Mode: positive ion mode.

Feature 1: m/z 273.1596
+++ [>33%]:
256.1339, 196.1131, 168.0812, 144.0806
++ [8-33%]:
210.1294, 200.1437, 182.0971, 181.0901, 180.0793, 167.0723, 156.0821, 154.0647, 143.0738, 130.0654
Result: Ion C16H21N2O2+, likely [M+H]+ of C16H20N2O2; structure open. Estimated probability 0.98. Retention 740 s.
Ranked candidates for C16H20N2O2 [M+H]+: CC(C)CC1NC(C(=O)O)Cc2c1[nH]c1ccccc21 (16%); CCCCC1NC(C(=O)O)Cc2c1[nH]c1ccccc21 (6%); CC(C)=CCc1[nH]c2ccccc2c1CC(N)C(=O)O (4%); something else (74%)
Peak assignments: 256.1339 C16H18NO2+ (NH3 lost); 210.1294 C15H16N+ (CH5NO2 lost); 200.1437 C14H18N+ (C2H3NO2 lost); 196.1131 C14H14N+ (C2H7NO2 lost); 182.0971 C13H12N+ (C3H9NO2 lost); 181.0901 C13H11N+•; 168.0812 C12H10N+ (C4H11NO2 lost); 167.0723 C12H9N+•; 156.0821 C11H10N+ (C5H11NO2 lost); 154.0647 C11H8N+ (C5H13NO2 lost); 144.0806 C10H10N+ (C6H11NO2 lost); 143.0738 C10H9N+•; 130.0654 C9H8N+ (C7H13NO2 lost)

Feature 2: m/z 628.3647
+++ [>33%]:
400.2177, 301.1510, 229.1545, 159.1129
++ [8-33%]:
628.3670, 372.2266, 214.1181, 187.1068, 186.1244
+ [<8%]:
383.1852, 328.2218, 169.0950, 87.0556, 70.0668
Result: Ion C28H50N7O9+, likely [M+H]+ of C28H49N7O9; structure open. Estimated probability 0.97. Retention 741 s.
Peak assignments: 628.3670 C28H50N7O9+ (precursor); 229.1545 C11H21N2O3+; 186.1244 C8H16N3O2+; 159.1129 C7H15N2O2+; 87.0556 C3H7N2O+

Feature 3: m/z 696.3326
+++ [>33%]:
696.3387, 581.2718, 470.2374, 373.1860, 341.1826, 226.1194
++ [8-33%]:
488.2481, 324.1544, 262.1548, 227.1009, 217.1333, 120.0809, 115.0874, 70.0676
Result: Ion C34H46N7O9+, likely [M+H]+ of C34H45N7O9; structure open. Class: Polypeptides. Estimated probability 0.97. Retention 743 s.
Ranked candidates for C34H45N7O9 [M+H]+: NC(=O)CCC(NC(=O)C1CCCN1C(=O)C(Cc1ccccc1)NC(=O)C1CCCN1C(=O)C1CCC(=O)N1)C(=O)N1CCCC1C(=O)O (in silico) (18%); something else (82%)
Peak assignments: 696.3387 C34H46N7O9+ (precursor); 581.2718 C29H37N6O7+ (C5H9NO2 lost); 262.1548 C14H20N3O2+; 226.1194 C10H16N3O3+; 217.1333 C13H17N2O+; 120.0809 C8H10N+; 115.0874 C5H11N2O+

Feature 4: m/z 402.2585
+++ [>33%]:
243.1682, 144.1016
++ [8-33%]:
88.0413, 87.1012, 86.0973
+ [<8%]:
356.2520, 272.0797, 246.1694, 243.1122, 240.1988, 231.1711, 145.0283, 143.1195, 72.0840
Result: Ion C19H36N3O6+, likely [M+H]+ of C19H35N3O6; structure open. Class: Carboxylic acids and derivatives. Estimated probability 0.94. Retention 750 s.
Peak assignments: 246.1694 C12H24NO4+ (C7H12N2O2 lost); 231.1711 C11H23N2O3+ (C8H13NO3 lost); 145.0283 C9H5O2+; 144.1016 C7H14NO2+; 86.0973 C5H12N+

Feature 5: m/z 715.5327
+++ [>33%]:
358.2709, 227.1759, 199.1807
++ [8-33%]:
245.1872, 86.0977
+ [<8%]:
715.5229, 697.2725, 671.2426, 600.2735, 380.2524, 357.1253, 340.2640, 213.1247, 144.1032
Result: The ion is C36H71N6O8+. Estimated probability 0.97. Retention 753 s.
Peak assignments: 358.2709 C18H36N3O4+; 245.1872 C12H25N2O3+; 227.1759 C12H23N2O2+; 199.1807 C11H23N2O+; 86.0977 C5H12N+

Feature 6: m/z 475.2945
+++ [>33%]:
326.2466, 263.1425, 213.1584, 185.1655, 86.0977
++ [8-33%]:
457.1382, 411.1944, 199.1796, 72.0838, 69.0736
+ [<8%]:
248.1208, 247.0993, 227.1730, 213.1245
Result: Ion C22H43N4O5S+, likely [M+H]+ of C22H42N4O5S; structure open. Estimated probability 0.95. Retention 755 s.
Peak assignments: 263.1425 C11H23N2O3S+; 213.1245 C10H17N2O3+; 185.1655 C10H21N2O+; 86.0977 C5H12N+

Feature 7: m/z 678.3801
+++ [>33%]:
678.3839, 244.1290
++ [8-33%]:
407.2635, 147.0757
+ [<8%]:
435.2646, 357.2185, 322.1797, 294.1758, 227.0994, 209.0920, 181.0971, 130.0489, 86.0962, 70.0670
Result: Ion C32H52N7O9+, likely [M+H]+ of C32H51N7O9; structure open. Class: Polypeptides. Estimated probability 0.99. Retention 759 s.
Peak assignments: 678.3839 C32H52N7O9+ (precursor); 357.2185 C21H29N2O3+; 244.1290 C10H18N3O4+; 227.0994 C5H15N4O6+; 209.0920 C10H13N2O3+; 86.0962 C5H12N+

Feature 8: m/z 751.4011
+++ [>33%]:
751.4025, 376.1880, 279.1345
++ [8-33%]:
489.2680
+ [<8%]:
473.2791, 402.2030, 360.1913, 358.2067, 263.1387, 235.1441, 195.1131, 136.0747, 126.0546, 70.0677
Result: Ion C39H55N6O9+, likely [M+H]+ of C39H54N6O9; structure open. Class: Polypeptides. Estimated probability 0.96. Retention 759 s.
Ranked candidates for C39H54N6O9 [M+H]+: CCC(C)C(NC(=O)C(NC(=O)C(N)Cc1ccc(O)cc1)C(C)C)C(=O)N1CCCC1C(=O)N1CCCC1C(=O)NC(Cc1ccc(O)cc1)C(=O)O (in silico) (7%); CC(C)CC(NC(=O)C(NC(=O)C(N)Cc1ccc(O)cc1)C(C)C)C(=O)N1CCCC1C(=O)N1CCCC1C(=O)NC(Cc1ccc(O)cc1)C(=O)O (in silico) (6%); something else (87%)
Peak assignments: 751.4025 C39H55N6O9+ (precursor); 376.1880 C19H26N3O5+; 263.1387 C14H19N2O3+; 235.1441 C13H19N2O2+

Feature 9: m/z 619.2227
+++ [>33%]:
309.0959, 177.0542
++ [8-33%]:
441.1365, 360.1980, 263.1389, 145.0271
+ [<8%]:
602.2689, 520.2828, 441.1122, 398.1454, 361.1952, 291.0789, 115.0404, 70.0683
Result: The ion is C27H39O16+. This ion alone may not settle the call. Estimated probability 0.98. Retention 760 s.
Peak assignments: 309.0959 C15H17O7+; 177.0542 C10H9O3+; 115.0404 C5H7O3+

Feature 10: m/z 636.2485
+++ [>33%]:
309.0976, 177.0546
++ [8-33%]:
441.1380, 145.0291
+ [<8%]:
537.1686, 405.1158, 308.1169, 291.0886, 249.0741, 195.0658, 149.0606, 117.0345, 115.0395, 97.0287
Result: Ion C27H42NO16+, likely [M+NH4]+ of C27H38O16; structure open. Class: Cinnamic acids and derivatives. Estimated probability 0.98. Retention 760 s.
Peak assignments: 441.1380 C20H25O11+ (C7H17NO5 lost); 309.0976 C15H17O7+; 195.0658 C10H11O4+; 177.0546 C10H9O3+; 145.0291 C9H5O2+

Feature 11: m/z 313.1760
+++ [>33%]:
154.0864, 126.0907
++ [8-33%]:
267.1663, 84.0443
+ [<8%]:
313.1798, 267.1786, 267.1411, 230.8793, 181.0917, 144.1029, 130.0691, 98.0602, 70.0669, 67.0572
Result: Ion C15H25N2O5+, likely [M+H]+ of C15H24N2O5; structure open. Class: Carboxylic acids and derivatives. Estimated probability 0.95. Retention 764 s.
Peak assignments: 313.1798 C15H25N2O5+ (precursor); 154.0864 C8H12NO2+ (C7H13NO3 lost); 126.0907 C7H12NO+ (C8H13NO4 lost); 84.0443 C4H6NO+

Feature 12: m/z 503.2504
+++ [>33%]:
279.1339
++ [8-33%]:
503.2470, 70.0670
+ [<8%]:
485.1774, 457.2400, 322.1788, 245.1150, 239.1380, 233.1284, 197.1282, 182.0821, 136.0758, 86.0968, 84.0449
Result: Ion C25H35N4O7+, likely [M+H]+ of C25H34N4O7; structure open. Class: Polypeptides. Estimated probability 0.97. Retention 764 s.
Ranked candidates for C25H34N4O7 [M+H]+: CCC(C)C(NC(=O)C1CCC(=O)N1)C(=O)N1CCCC1C(=O)NC(Cc1ccc(O)cc1)C(=O)O (in silico) (15%); CC(C)CC(NC(=O)C1CCC(=O)N1)C(=O)N1CCCC1C(=O)NC(Cc1ccc(O)cc1)C(=O)O (in silico) (5%); something else (80%)
Peak assignments: 503.2470 C25H35N4O7+ (precursor); 279.1339 C14H19N2O4+; 197.1282 C10H17N2O2+

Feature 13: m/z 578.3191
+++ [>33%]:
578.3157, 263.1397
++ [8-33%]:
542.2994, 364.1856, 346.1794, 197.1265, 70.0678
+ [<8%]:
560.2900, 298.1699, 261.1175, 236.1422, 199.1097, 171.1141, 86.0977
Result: Ion C28H44N5O8+, likely [M+H]+ of C28H43N5O8; structure open. Class: Polypeptides. Estimated probability 0.94. Retention 764 s.
Ranked candidates for C28H43N5O8 [M+H]+: CC(C)CC(N)C(=O)NC(C(=O)NC(C(=O)N1CCCC1C(=O)NC(Cc1ccccc1)C(=O)O)C(C)O)C(C)O (in silico) (15%); CCC(C)C(N)C(=O)NC(C(=O)NC(C(=O)N1CCCC1C(=O)NC(Cc1ccccc1)C(=O)O)C(C)O)C(C)O (in silico) (4%); something else (81%)
Peak assignments: 578.3157 C28H44N5O8+ (precursor); 542.2994 C28H40N5O6+ (2 H2O lost); 263.1397 C14H19N2O3+; 199.1097 C9H15N2O3+; 197.1265 C8H15N5O+•; 171.1141 C8H15N2O2+; 86.0977 C5H12N+

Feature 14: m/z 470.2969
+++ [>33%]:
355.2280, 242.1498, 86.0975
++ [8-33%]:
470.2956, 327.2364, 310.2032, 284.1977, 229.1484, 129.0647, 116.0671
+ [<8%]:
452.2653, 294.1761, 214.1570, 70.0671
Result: Ion C22H40N5O6+, likely [M+H]+ of C22H39N5O6; structure open. Estimated probability 0.95. Retention 766 s.
Peak assignments: 470.2956 C22H40N5O6+ (precursor); 355.2280 C21H29N3O2+•; 310.2032 C17H28NO4+ (C5H12N4O2 lost); 294.1761 C10H24N5O5+ (C12H16O lost); 284.1977 C14H26N3O3+ (C8H14N2O3 lost); 242.1498 C11H20N3O3+; 229.1484 C15H19NO+•; 86.0975 C5H12N+

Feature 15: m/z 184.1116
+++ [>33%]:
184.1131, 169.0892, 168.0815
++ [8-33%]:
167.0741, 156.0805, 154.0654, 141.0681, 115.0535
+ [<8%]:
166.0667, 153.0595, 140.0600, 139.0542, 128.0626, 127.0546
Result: Ion C13H14N+, likely [M+H]+ of C13H13N; structure open. Class: Pyridines and derivatives. Estimated probability 0.97. Retention 767 s.
Peak assignments: 184.1131 C13H14N+ (precursor); 169.0892 C12H11N+•; 168.0815 C12H10N+ (CH4 lost); 156.0805 C11H10N+ (C2H4 lost); 154.0654 C11H8N+ (C2H6 lost); 139.0542 C11H7+ (C2H7N lost); 127.0546 C10H7+ (C3H7N lost); 115.0535 C9H7+ (C4H7N lost)

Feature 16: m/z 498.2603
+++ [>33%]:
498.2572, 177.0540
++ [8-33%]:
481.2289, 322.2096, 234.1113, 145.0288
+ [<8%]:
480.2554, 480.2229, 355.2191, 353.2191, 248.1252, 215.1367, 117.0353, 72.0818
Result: [M+H]+ of C27H35N3O6: Di-feruloyl-spermidine, COc1cc(C=CC(=O)NCCCCNCCCNC(=O)C=Cc2ccc(O)c(OC)c2)ccc1O, or an isomer much like it. Estimated probability 0.93. Retention 767 s.
Ranked candidates for C27H35N3O6 [M+H]+: Di-feruloyl-spermidine, COc1cc(C=CC(=O)NCCCCNCCCNC(=O)C=Cc2ccc(O)c(OC)c2)ccc1O (40%); COc1cc(C=CC(=O)NCCCN(CCCCN)C(=O)C=Cc2ccc(O)c(OC)c2)ccc1O (14%); COc1cc(C=CC(=O)NCCCCN(CCCN)C(=O)C=Cc2ccc(O)c(OC)c2)ccc1O (10%); something else (36%)
Peak assignments: 498.2572 C27H36N3O6+ (precursor); 355.2191 C25H27N2+ (C2H9NO6 lost); 353.2191 C19H31NO5+•; 248.1252 C9H18N3O5+; 145.0288 C9H5O2+; 72.0818 C4H10N+

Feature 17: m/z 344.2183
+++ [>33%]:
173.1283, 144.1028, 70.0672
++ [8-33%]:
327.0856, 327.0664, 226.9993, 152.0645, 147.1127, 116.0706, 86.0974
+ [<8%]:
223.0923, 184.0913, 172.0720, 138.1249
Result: Ion C16H30N3O5+, likely [M+H]+ of C16H29N3O5; structure open. Class: Carboxylic acids and derivatives. Estimated probability 0.91. Retention 769 s.
Ranked candidates for C16H29N3O5 [M+H]+: CCOC(=O)C1CCCN1C(=O)C(CC(C)C)NC(=O)C(N)CO (in silico) (9%); CCOC(=O)C1CCCN1C(=O)C(NC(=O)C(N)CO)C(C)CC (in silico) (3%); something else (88%)
Peak assignments: 173.1283 C8H17N2O2+ (C8H13NO3 lost); 172.0720 C6H10N3O3+ (C10H20O2 lost); 147.1127 C6H15N2O2+ (C10H15NO3 lost); 144.1028 C7H14NO2+; 116.0706 C5H10NO2+; 86.0974 C5H12N+

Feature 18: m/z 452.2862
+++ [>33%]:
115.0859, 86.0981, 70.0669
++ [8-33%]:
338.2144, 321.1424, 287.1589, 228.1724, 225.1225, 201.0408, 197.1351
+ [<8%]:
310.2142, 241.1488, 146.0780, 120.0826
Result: The ion is C22H38N5O5+. This ion alone may not settle the call. Estimated probability 0.94. Retention 769 s.
Peak assignments: 321.1424 C14H19N5O4+•; 310.2142 C16H28N3O3+ (C6H10N2O2 lost); 287.1589 C11H21N5O4+•; 201.0408 C9H5N4O2+

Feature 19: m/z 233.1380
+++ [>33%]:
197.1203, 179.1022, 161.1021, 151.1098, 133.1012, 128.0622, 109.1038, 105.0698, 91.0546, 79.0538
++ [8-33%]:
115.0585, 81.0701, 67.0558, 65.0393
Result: The ion is C11H21O5+. Estimated probability 0.99. Retention 772 s.
Peak assignments: 133.1012 C10H13+ (CH8O5 lost); 128.0622 C10H8+•; 105.0698 C8H9+ (C3H12O5 lost); 91.0546 C7H7+ (C4H14O5 lost); 81.0701 C6H9+ (C5H12O5 lost); 79.0538 C6H7+ (C5H14O5 lost); 65.0393 C5H5+ (C6H16O5 lost)

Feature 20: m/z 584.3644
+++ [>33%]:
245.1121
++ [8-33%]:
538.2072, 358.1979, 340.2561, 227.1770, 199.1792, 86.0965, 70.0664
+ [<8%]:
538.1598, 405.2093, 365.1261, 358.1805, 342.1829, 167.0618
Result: Ion C28H50N5O8+, likely [M+H]+ of C28H49N5O8; structure open. Estimated probability 0.97. Retention 775 s.
Peak assignments: 358.1979 C16H28N3O6+; 340.2561 C13H34N5O5+; 227.1770 C12H23N2O2+; 86.0965 C5H12N+; 70.0664 C4H8N+

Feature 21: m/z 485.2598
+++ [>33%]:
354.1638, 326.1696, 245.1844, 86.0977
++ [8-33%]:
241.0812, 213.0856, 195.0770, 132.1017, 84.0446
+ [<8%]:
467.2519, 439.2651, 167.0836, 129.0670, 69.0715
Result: The ion is C22H37N4O8+. Class: Polypeptides. Estimated probability 0.96. Retention 776 s.
Peak assignments: 467.2519 C22H35N4O7+ (H2O lost); 241.0812 C10H13N2O5+; 195.0770 C9H11N2O3+; 132.1017 C6H14NO2+; 129.0670 C5H9N2O2+; 86.0977 C5H12N+; 84.0446 C4H6NO+

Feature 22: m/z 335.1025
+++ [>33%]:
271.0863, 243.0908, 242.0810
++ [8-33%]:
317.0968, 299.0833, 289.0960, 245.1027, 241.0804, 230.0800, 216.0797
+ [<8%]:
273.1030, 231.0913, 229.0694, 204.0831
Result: Ion C19H15N2O4+, likely [M+H]+ of C19H14N2O4; structure open. Estimated probability 0.96. Retention 776 s.
Peak assignments: 299.0833 C19H11N2O2+ (2 H2O lost); 289.0960 C18H13N2O2+ (CH2O2 lost); 273.1030 C18H13N2O+ (CH2O3 lost); 271.0863 C18H11N2O+ (CH2O2 + H2O lost); 243.0908 C17H11N2+ (C2H4O4 lost); 242.0810 C14H12NO3+ (C5H3NO lost); 231.0913 C16H11N2+ (C3H4O4 lost); 216.0797 C13H12O3+•

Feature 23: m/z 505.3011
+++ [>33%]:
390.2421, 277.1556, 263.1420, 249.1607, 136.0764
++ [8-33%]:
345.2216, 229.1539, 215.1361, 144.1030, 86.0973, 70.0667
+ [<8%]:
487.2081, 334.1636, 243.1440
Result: Ion C26H41N4O6+, likely [M+H]+ of C26H40N4O6; structure open. Estimated probability 0.91. Retention 777 s.
Peak assignments: 277.1556 C15H21N2O3+; 249.1607 C14H21N2O2+; 229.1539 C11H21N2O3+; 144.1030 C7H14NO2+; 136.0764 C8H10NO+; 86.0973 C5H12N+

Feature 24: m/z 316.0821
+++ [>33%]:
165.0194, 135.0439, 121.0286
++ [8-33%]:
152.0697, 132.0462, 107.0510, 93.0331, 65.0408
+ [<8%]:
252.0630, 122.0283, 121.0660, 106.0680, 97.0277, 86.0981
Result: The ion is C16H14NO6+. Estimated probability 0.92. Retention 778 s.
Peak assignments: 165.0194 C8H5O4+ (C8H9NO2 lost); 135.0439 C8H7O2+ (C8H7NO4 lost); 121.0660 C8H9O+ (C8H5NO5 lost); 121.0286 C7H5O2+ (C9H9NO4 lost); 97.0277 C5H5O2+; 93.0331 C6H5O+

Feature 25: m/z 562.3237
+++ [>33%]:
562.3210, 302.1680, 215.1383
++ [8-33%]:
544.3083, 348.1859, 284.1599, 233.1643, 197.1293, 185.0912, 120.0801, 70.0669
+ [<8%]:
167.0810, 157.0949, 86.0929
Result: Ion C28H44N5O7+, likely [M+H]+ of C28H43N5O7; structure open. Class: Polypeptides. Estimated probability 0.94. Retention 778 s.
Peak assignments: 562.3210 C28H44N5O7+ (precursor); 284.1599 C13H22N3O4+; 197.1293 C10H17N2O2+; 185.0912 C6H11N5O2+•; 167.0810 C8H11N2O2+; 120.0801 C8H10N+

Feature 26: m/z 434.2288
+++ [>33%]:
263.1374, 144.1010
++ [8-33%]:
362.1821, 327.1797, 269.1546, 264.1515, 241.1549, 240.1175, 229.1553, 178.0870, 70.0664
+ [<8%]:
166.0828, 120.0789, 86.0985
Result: Ion C22H32N3O6+, likely [M+H]+ of C22H31N3O6; structure open. Estimated probability 0.93. Retention 779 s.
Peak assignments: 269.1546 C18H21O2+ (C4H11N3O4 lost); 241.1549 C12H21N2O3+ (C10H11NO3 lost); 229.1553 C11H21N2O3+; 178.0870 C10H12NO2+; 166.0828 C4H12N3O4+; 70.0664 C4H8N+

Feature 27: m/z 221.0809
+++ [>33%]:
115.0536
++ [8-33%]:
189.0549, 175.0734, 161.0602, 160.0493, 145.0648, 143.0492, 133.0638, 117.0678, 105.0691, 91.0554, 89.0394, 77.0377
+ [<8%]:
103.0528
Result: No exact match. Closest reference: IsoFerulic acid, COc1ccc(C=CC(=O)O)cc1O ([M+H]+ 195.0652), shifted by +26.0157 (+C2H2). That gives C12H12O4 ([M+H]+). The link is tentative. Retention 780 s.
Peak assignments: 189.0549 C11H9O3+ (CH4O lost); 161.0602 C10H9O2+ (C2H4O2 lost); 145.0648 C10H9O+ (C2H4O3 lost); 143.0492 C10H7O+ (C2H6O3 lost); 115.0536 C9H7+ (C3H6O4 lost); 105.0691 C8H9+ (C4H4O4 lost); 91.0554 C7H7+ (C5H6O4 lost); 89.0394 C7H5+ (C5H8O4 lost)

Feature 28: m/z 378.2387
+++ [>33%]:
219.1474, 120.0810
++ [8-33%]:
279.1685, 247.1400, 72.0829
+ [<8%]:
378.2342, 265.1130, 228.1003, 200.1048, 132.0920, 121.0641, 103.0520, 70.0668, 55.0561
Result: Ion C20H32N3O4+, likely [M+H]+ of C20H31N3O4; structure open. Estimated probability 0.97. Retention 780 s.
Peak assignments: 120.0810 C8H10N+

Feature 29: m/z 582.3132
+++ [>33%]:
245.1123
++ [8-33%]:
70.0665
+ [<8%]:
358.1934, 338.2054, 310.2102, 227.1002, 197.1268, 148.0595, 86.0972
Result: Ion C27H44N5O9+, likely [M+H]+ of C27H43N5O9; structure open. Class: Polypeptides. Estimated probability 0.91. Retention 780 s.
Peak assignments: 86.0972 C5H12N+; 70.0665 C4H8N+

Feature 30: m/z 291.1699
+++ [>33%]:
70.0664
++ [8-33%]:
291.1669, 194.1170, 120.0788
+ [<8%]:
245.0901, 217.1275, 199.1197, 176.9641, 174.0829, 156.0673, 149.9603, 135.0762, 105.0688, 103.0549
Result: Ion C16H23N2O3+, likely [M+H]+ of C16H22N2O3; structure open. Class: Carboxylic acids and derivatives. Estimated probability 0.99. Retention 781 s.
Ranked candidates for C16H22N2O3 [M+H]+: CCOC(=O)C(Cc1ccccc1)NC(=O)C1CCCN1 (in silico) (23%); something else (77%)
Peak assignments: 194.1170 C11H16NO2+ (C5H7NO lost); 103.0549 C8H7+ (C8H16N2O3 lost); 70.0664 C4H8N+

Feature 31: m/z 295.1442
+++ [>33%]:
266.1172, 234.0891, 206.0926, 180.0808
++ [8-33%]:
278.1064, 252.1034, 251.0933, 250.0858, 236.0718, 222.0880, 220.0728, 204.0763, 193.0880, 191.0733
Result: Ion C18H19N2O2+, likely [M+H]+ of C18H18N2O2; structure open. Estimated probability 0.91. Retention 783 s.
Ranked candidates for C18H18N2O2 [M+H]+: COc1ccc(C2NCCc3c2[nH]c2ccccc32)cc1O (9%); COc1cc(C2NCCc3c2[nH]c2ccccc32)ccc1O (6%); COc1ccccc1C1NCCc2c1[nH]c1ccc(O)cc21 (3%); something else (82%)
Peak assignments: 266.1172 C17H16NO2+ (CH3N lost); 252.1034 C16H14NO2+ (C2H5N lost); 251.0933 C16H13NO2+•; 250.0858 C16H12NO2+ (C2H7N lost); 236.0718 C15H10NO2+ (C3H9N lost); 193.0880 C14H11N+•; 191.0733 C14H9N+•; 180.0808 C13H10N+ (C5H9NO2 lost)

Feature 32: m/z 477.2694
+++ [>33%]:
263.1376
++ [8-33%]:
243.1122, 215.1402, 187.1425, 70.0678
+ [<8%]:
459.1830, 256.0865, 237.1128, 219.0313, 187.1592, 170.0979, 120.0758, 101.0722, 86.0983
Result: Ion C24H37N4O6+, likely [M+H]+ of C24H36N4O6; structure open. Estimated probability 0.96. Retention 784 s.
Ranked candidates for C24H36N4O6 [M+H]+: CCC(C)C(NC(=O)C(N)C(C)O)C(=O)N1CCCC1C(=O)NC(Cc1ccccc1)C(=O)O (in silico) (7%); CCC(C)C(N)C(=O)NC(C(=O)N1CCCC1C(=O)NC(Cc1ccccc1)C(=O)O)C(C)O (in silico) (3%); something else (90%)
Peak assignments: 256.0865 C17H10N3+; 243.1122 C14H15N2O2+; 215.1402 C10H19N2O3+; 101.0722 C4H9N2O+

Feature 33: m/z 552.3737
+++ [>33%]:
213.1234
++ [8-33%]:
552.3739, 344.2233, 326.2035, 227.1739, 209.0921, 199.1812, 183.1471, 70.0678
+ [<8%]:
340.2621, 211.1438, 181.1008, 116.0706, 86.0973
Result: Ion C28H50N5O6+, likely [M+H]+ of C28H49N5O6; structure open. Estimated probability 0.95. Retention 784 s.
Peak assignments: 552.3739 C28H50N5O6+ (precursor); 344.2233 C21H30NO3+; 326.2035 C11H28N5O6+; 213.1234 C10H17N2O3+; 211.1438 C11H19N2O2+; 209.0921 C10H13N2O3+; 199.1812 C11H23N2O+; 181.1008 C14H13+; 116.0706 C5H10NO2+; 86.0973 C5H12N+

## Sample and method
Source given for the study: vinegar
Acquired on: Agilent 5977B,  TripleTOF5600
Material: commercial vinegar
Title: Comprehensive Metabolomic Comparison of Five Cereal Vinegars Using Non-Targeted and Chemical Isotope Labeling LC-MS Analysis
